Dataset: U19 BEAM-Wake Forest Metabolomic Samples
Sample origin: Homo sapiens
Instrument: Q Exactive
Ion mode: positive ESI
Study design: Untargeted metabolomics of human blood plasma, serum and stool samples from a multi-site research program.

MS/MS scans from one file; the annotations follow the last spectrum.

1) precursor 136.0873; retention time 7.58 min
136.087 100 precursor
95.060 62 C5H7N2+ (loss of C2H3N)
109.076 47 C6H9N2+ (loss of HCN)
96.068 40
96.056 24 C4H6N3+ (loss of C3H4)
111.055 23
93.045 19 C5H5N2+ (loss of C2H5N)
94.053 15 C5H6N2+•
134.072 14
55.042 14
68.050 14 C4H6N+ (loss of C3H4N2)
56.050 12 C3H6N+ (loss of C4H4N2)
108.068 8 C6H8N2+•
54.034 8 C3H4N+ (loss of C4H6N2)
69.045 8 C3H5N2+ (loss of C4H5N)
110.071 7 C5H8N3+ (loss of C2H2)
97.076 6 C5H9N2+ (loss of C2HN)
55.030 5 C2H3N2+ (loss of C5H7N)
2) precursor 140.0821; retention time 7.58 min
98.071 100 C4H8N3+ (loss of C2H2O)
122.071 49 C6H8N3+ (loss of H2O)
140.082 35 precursor
99.055 16 C4H7N2O+ (loss of C2H3N)
95.060 14 C5H7N2+ (loss of CH3NO)
58.029 12 C2H4NO+ (loss of C4H6N2)
97.076 8 C5H9N2+ (loss of HNCO)
71.061 7 C3H7N2+ (loss of C3H3NO)
100.051 7 C3H6N3O+ (loss of C3H4)
81.045 6 C4H5N2+ (loss of C2H5NO)
99.075 6
123.092 5
56.050 5 C3H6N+ (loss of C3H4N2O)
108.068 5
99.092 5
123.075 4
57.045 4 C2H5N2+ (loss of C4H5NO)
58.066 4 C3H8N+ (loss of C3H2N2O)
3) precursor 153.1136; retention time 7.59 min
112.087 100 C5H10N3+ (loss of C2H3N)
153.114 65 precursor
111.079 52
111.092 49 C6H11N2+ (loss of CH2N2)
110.071 43 C5H8N3+ (loss of C2H5N)
136.087 37 C7H10N3+ (loss of NH3)
70.065 28 C4H8N+ (loss of C3H5N3)
95.060 28 C5H7N2+ (loss of C2H6N2)
85.076 16 C4H9N2+ (loss of C3H4N2)
71.061 15 C3H7N2+ (loss of C4H6N2)
109.076 13 C6H9N2+ (loss of CH4N2)
97.076 13 C5H9N2+ (loss of C2H4N2)
68.050 12 C4H6N+ (loss of C3H7N3)
122.071 11 C6H8N3+ (loss of CH5N)
56.050 10 C3H6N+ (loss of C4H7N3)
72.081 10 C4H10N+ (loss of C3H3N3)
114.103 9 C5H12N3+ (loss of C2HN)
83.061 9 C4H7N2+ (loss of C3H6N2)
4) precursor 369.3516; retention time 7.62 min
369.352 100 precursor
147.117 79 C11H15+
135.117 68 C10H15+
111.044 65
95.086 62 C7H11+
109.101 58 C8H13+
129.055 53
81.070 52 C6H9+
161.132 51 C12H17+
121.101 43 C9H13+
89.060 40
133.101 37 C10H13+
147.065 37
123.117 36 C9H15+
149.133 33 C11H17+
107.086 32 C8H11+
101.060 30
189.164 30 C14H21+
5) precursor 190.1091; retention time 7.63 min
149.082 100 C7H9N4+ (loss of C2H3N)
67.029 68 C3H3N2+
148.087 21 C8H10N3+ (loss of CH2N2)
107.060 20 C6H7N2+ (loss of C3H5N3)
190.109 11 precursor
108.056 10 C5H6N3+ (loss of C4H6N2)
80.050 9 C5H6N+
124.087 7 C6H10N3+ (loss of C3H2N2)
173.082 7 C9H9N4+ (loss of NH3)
150.086 6
66.034 5 C4H4N+
85.040 5
110.071 5 C5H8N3+ (loss of C4H4N2)
81.045 4 C4H5N2+
150.103 4
108.064 4
122.071 4
141.054 3

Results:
1 (136.0873): Composition C7H10N3+; not identified further. Estimated probability 0.94.
2 (140.0821): Likely formula C6H9N3O ([M+H]+, ion C6H10N3O+). Likely class: Organonitrogen compounds. Estimated probability 0.95.
3 (153.1136): Composition C7H13N4+; not identified further. Estimated probability 0.98.
4 (369.3516): Composition C27H45+; not identified further. Estimated probability 1.00.
5 (190.1091): Composition C9H12N5+; not identified further.
